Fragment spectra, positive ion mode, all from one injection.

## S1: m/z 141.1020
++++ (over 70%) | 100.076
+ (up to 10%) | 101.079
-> The ion is C7H13N2O+. Eluted at 8.2 min. Energy setting: 30.
Annotated peaks: 100.076 = C5H10NO+ (C2H3N lost)

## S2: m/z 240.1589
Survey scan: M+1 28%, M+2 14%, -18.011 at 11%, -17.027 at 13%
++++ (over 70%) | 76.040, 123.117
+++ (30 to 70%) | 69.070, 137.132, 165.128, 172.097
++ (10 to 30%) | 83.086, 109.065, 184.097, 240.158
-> Likely formula C13H21NO3 ([M+H]+, ion C13H22NO3+). Eluted at 8.2 min. Energy setting: 30.
Annotated peaks: 69.070 = C5H9+; 76.040 = C2H6NO2+; 83.086 = C6H11+; 109.065 = C7H9O+; 123.117 = C9H15+; 137.132 = C10H17+; 165.128 = C11H17O+ (C2H5NO2 lost); 172.097 = C8H14NO3+ (C5H8 lost); 184.097 = C9H14NO3+ (C4H8 lost); 240.158 = C13H22NO3+ precursor
Chance of each structure for C13H21NO3 [M+H]+: CC(C)=CCCC(C)=CCC(=O)NCC(=O)O (in silico) 0.10; C=C(C)C(CC=C(C)C)CC(=O)NCC(=O)O (in silico) 0.04; other 0.86

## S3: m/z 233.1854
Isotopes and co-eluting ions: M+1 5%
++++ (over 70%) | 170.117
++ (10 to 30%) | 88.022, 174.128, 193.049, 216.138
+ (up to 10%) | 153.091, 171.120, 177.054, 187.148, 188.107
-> No annotation. Eluted at 8.2 min. Energy setting: 30.

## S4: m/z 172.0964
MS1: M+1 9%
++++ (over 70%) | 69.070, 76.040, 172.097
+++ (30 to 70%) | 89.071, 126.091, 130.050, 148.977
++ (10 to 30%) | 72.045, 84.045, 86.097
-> The ion is C8H14NO3+. Possibly formed in the source. Eluted at 8.2 min. Energy setting: 30.
Annotated peaks: 69.070 = C5H9+; 72.045 = C3H6NO+; 76.040 = C2H6NO2+ (C6H8O lost); 84.045 = C4H6NO+ (C4H8O2 lost); 86.097 = C5H12N+ (C3H2O3 lost); 126.091 = C7H12NO+ (CH2O2 lost); 130.050 = C5H8NO3+ (C3H6 lost); 172.097 = C8H14NO3+ precursor

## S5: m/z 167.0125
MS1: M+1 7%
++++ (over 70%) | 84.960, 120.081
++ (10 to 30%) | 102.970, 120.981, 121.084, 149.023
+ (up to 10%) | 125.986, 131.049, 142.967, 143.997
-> Not annotated. Eluted at 8.2 min. Energy setting: 30.

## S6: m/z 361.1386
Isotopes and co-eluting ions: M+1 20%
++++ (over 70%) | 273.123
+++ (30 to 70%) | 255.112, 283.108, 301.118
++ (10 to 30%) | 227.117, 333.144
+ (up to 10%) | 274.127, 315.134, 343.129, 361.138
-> Likely formula C18H20N2O6 ([M+H]+, ion C18H21N2O6+). Eluted at 8.3 min. Energy setting: 30.
Annotated peaks: 255.112 = C15H15N2O2+; 273.123 = C15H17N2O3+ (C3H4O3 lost); 283.108 = C16H15N2O3+ (C2H6O3 lost); 301.118 = C16H17N2O4+ (C2H4O2 lost); 315.134 = C17H19N2O4+ (CH2O2 lost); 333.144 = C17H21N2O5+ (CO lost); 343.129 = C18H19N2O5+ (H2O lost); 361.138 = C18H21N2O6+ precursor
Chance of each structure for C18H20N2O6 [M+H]+: CC1=C(CCC(=O)O)C(=Cc2[nH]c(C=O)c(C)c2CCC(=O)O)NC1=O (in silico) 0.09; Cc1c(-c2[nH]c(C=O)c(CCC(=O)O)c2C)[nH]c(C=O)c1CCC(=O)O (in silico) 0.03; Cc1c(C=O)[nH]c(-c2[nH]c(C=O)c(C)c2CCC(=O)O)c1CCC(=O)O (in silico) 0.03; other 0.85

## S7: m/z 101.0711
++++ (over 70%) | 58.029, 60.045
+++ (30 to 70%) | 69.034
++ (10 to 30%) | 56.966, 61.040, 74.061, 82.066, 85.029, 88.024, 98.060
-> The ion is C4H9N2O+. Eluted at 8.3 min. Energy setting: 30.
Annotated peaks: 58.029 = C2H4NO+ (C2H5N lost); 60.045 = C2H6NO+ (C2H3N lost); 74.061 = C3H8NO+ (HCN lost)

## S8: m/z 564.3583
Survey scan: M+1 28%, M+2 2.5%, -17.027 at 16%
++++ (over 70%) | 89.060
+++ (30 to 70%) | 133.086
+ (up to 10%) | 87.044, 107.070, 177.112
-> [M+NH4]+ of C24H50O13. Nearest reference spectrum dodecaethylene glycol, C(COCCOCCOCCOCCOCCOCCOCCOCCO)OCCOCCOCCO; the fit is partial, so an isomer is as likely. Eluted at 8.3 min. Energy setting: 30.
Annotated peaks: 87.044 = C4H7O2+; 89.060 = C4H9O2+; 133.086 = C6H13O3+; 177.112 = C8H17O4+

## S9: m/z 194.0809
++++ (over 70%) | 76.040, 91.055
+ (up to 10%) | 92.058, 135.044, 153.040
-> Phenylacetylglycine, O=C(O)CNC(=O)Cc1ccccc1; C10H11NO3, [M+H]+. No standard was run. Eluted at 8.3 min. Energy setting: 30.
Annotated peaks: 76.040 = C2H6NO2+; 91.055 = C7H7+ benzyl/tropylium; 135.044 = C8H7O2+ (C2H5NO lost)
Chance of each structure for C10H11NO3 [M+H]+: Phenylacetylglycine, O=C(O)CNC(=O)Cc1ccccc1 0.93; other 0.07

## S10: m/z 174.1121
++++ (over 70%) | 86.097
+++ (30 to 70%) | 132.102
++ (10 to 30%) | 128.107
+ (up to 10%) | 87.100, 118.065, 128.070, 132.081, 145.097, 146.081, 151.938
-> Likely formula C8H15NO3 ([M+H]+, ion C8H16NO3+). Eluted at 8.5 min. Energy setting: 30.
Annotated peaks: 86.097 = C5H12N+ (C3H4O3 lost); 128.070 = C6H10NO2+ (C2H6O lost); 128.107 = C7H14NO+ (CH2O2 lost); 132.102 = C6H14NO2+ (C2H2O lost); 146.081 = C6H12NO3+ (C2H4 lost)
Chance of each structure for C8H15NO3 [M+H]+: N-acetyl-l-leucine, CC(=O)NC(CC(C)C)C(=O)O 0.36; N-Acetyl-allo-isoleucine, CCC(C)C(NC(C)=O)C(=O)O 0.06; N-acetyl-d-norleucine, CCCCC(NC(C)=O)C(=O)O 0.06; other 0.52

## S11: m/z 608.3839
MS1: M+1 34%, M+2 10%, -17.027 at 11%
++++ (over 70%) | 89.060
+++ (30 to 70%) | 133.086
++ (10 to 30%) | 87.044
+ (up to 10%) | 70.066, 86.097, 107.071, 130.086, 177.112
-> Level 3: C26H54O14 | [M+NH4]+ | HO-PEG13-OH or isomer | OCCOCCOCCOCCOCCOCCOCCOCCOCCOCCOCCOCCOCCO. Eluted at 8.5 min. Energy setting: 30.
Annotated peaks: 87.044 = C4H7O2+; 89.060 = C4H9O2+; 133.086 = C6H13O3+; 177.112 = C8H17O4+

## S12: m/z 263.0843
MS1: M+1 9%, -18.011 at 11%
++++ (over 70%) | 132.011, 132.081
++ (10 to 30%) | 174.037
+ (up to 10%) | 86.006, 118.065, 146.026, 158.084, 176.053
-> The ion is C13H15N2O2S+. Eluted at 8.5 min. Energy setting: 30.
Annotated peaks: 86.006 = C3H4NS+; 118.065 = C8H8N+; 132.011 = C4H6NO2S+; 132.081 = C9H10N+; 146.026 = C5H8NO2S+; 174.037 = C10H8NS+ (C3H7NO2 lost); 176.053 = C10H10NS+ (C3H5NO2 lost)

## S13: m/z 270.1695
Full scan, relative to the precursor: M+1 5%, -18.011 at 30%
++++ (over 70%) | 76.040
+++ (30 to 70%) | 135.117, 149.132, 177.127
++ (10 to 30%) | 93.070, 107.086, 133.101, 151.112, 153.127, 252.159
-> Likely formula C14H23NO4 ([M+H]+, ion C14H24NO4+). Likely class: Carboxylic acids and derivatives. Eluted at 8.5 min. Energy setting: 30.
Annotated peaks: 76.040 = C2H6NO2+; 93.070 = C7H9+; 107.086 = C8H11+; 133.101 = C10H13+; 135.117 = C10H15+; 149.132 = C11H17+; 151.112 = C10H15O+; 153.127 = C10H17O+; 177.127 = C12H17O+ (C2H7NO3 lost); 252.159 = C14H22NO3+ (H2O lost)
Chance of each structure for C14H23NO4 [M+H]+: CCCCCC1C(=O)CCC1CC(=O)NCC(=O)O (in silico) 0.12; other 0.88

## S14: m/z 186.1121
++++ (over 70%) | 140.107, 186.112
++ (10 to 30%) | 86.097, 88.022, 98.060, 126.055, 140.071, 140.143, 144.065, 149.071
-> The ion is C9H16NO3+. Eluted at 8.5 min. Energy setting: 30.
Annotated peaks: 86.097 = C5H12N+; 98.060 = C5H8NO+ (C4H8O2 lost); 126.055 = C6H8NO2+ (C3H8O lost); 140.071 = C7H10NO2+ (C2H6O lost); 140.107 = C8H14NO+ (CH2O2 lost); 144.065 = C6H10NO3+ (C3H6 lost); 186.112 = C9H16NO3+ precursor

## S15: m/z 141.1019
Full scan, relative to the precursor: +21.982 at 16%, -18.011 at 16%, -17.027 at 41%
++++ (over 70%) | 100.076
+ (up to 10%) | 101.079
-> The ion is C7H13N2O+. Eluted at 8.6 min. Energy setting: 30.
Annotated peaks: 100.076 = C5H10NO+ (C2H3N lost)

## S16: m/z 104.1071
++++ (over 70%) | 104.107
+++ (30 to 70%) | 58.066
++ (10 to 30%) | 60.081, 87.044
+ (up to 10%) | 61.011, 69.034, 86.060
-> Choline, C[N+](C)(C)CCO; C5H14NO, [M]+. No standard was run. Eluted at 8.6 min. Energy setting: 30.
Annotated peaks: 58.066 = C3H8N+ dimethyliminium; 60.081 = C3H10N+ protonated trimethylamine; 104.107 = C5H14NO+ precursor
Chance of each structure for C5H14NO [M]+: Choline, C[N+](C)(C)CCO 0.95; other 0.05

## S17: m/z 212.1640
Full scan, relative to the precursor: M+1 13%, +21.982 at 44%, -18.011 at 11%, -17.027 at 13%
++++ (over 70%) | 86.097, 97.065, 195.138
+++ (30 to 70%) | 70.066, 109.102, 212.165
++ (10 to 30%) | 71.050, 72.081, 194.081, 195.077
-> The ion is C12H22NO2+. Eluted at 8.6 min. Energy setting: 30.
Annotated peaks: 70.066 = C4H8N+; 71.050 = C4H7O+; 72.081 = C4H10N+; 86.097 = C5H12N+; 97.065 = C6H9O+; 109.102 = C8H13+; 195.138 = C12H19O2+ (NH3 lost); 212.165 = C12H22NO2+ precursor

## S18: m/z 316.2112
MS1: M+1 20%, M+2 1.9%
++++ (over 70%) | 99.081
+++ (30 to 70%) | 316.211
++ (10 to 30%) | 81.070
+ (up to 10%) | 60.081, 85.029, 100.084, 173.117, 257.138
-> The ion is C16H30NO5+. Eluted at 8.6 min. Energy setting: 30.
Annotated peaks: 60.081 = C3H10N+; 81.070 = C6H9+; 99.081 = C6H11O+; 173.117 = C9H17O3+; 257.138 = C13H21O5+ (C3H9N lost); 316.211 = C16H30NO5+ precursor

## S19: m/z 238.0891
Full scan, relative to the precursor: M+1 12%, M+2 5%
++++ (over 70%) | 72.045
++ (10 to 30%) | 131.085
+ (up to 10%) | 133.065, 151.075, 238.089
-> Tentative composition C12H16NO2S+. Eluted at 8.6 min. Energy setting: 30.
Annotated peaks: 72.045 = C3H6NO+; 131.085 = C10H11+; 151.075 = C9H11O2+ (C3H5NS lost); 238.089 = C12H16NO2S+ precursor

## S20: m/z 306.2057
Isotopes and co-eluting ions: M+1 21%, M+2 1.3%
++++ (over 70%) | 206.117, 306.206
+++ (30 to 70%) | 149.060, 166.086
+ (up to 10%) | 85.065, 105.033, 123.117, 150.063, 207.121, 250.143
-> Likely formula C18H27NO3 ([M+H]+, ion C18H28NO3+). Eluted at 8.7 min. Energy setting: 30.
Annotated peaks: 85.065 = C5H9O+; 123.117 = C9H15+; 149.060 = C9H9O2+; 166.086 = C9H12NO2+; 206.117 = C12H16NO2+; 250.143 = C14H20NO3+ (C4H8 lost); 306.206 = C18H28NO3+ precursor
Chance of each structure for C18H27NO3 [M+H]+: CC1(C)CC(O)CC(C)(C)N1CCOC(=O)c1ccccc1 (in silico) 0.20; other 0.80

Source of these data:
Organism: Mus musculus
Instrument: Thermo Q Exactive Orbitrap
Time: day 21 after surgery
Material: kidney
Method: positive mode
Strain: C57BL/6
Treatment: unilateral ischemia-reperfusion (UIR)
Sample: fg-4592(10 mg/kg): 10
Dataset: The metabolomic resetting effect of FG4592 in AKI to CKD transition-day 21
